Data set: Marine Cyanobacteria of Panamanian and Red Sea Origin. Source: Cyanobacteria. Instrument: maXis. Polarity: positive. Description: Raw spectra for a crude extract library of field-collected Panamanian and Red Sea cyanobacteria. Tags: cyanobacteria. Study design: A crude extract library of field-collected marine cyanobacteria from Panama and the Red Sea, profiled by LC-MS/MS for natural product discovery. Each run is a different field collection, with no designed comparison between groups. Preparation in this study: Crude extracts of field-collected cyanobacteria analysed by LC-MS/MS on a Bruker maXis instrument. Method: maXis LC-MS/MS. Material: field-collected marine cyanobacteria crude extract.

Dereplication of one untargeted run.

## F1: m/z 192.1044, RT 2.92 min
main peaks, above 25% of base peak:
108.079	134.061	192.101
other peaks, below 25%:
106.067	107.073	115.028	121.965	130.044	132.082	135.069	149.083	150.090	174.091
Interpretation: The ion is C11H14NO2+. Likely class: Pyridines and derivatives. (p = 1.00).
Fragment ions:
- 192.101: C11H14NO2+ precursor
- 174.091: C11H12NO+ (H2O lost)
- 150.090: C9H12NO+ (C2H2O lost)
- 134.061: C8H8NO+ (C3H6O lost)
- 132.082: C9H10N+ (C2H4O2 lost)
- 108.079: C7H10N+ (C4H4O2 lost)
- 106.067: C7H8N+ (C4H6O2 lost)

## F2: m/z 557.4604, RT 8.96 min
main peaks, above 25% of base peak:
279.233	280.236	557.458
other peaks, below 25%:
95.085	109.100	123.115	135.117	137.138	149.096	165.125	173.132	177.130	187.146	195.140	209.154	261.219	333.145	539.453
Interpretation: The ion is C36H61O4+. (p = 1.00).
Fragment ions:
- 557.458: C36H61O4+ precursor
- 279.233: C18H31O2+
- 261.219: C18H29O+
- 209.154: C13H21O2+
- 195.140: C12H19O2+
- 187.146: C14H19+
- 173.132: C13H17+
- 149.096: C10H13O+
- 135.117: C10H15+
- 109.100: C8H13+
- 95.085: C7H11+

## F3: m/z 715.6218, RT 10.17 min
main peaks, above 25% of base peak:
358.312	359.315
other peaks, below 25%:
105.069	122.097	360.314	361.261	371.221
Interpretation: The ion is C48H79N2O2+. (p = 0.99).
Fragment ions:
- 358.312: C24H40NO+
- 122.097: C8H12N+
- 105.069: C8H9+

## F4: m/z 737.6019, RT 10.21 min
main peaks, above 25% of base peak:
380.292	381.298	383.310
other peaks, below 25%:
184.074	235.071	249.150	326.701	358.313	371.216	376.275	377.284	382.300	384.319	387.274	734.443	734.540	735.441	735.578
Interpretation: The ion is C48H78N2NaO2+. This ion alone may not settle the call. (p = 0.91).
Fragment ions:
- 387.274: C25H36N2Na+
- 383.310: C25H39N2O+
- 358.313: C24H40NO+
- 235.071: C14H12NaO2+
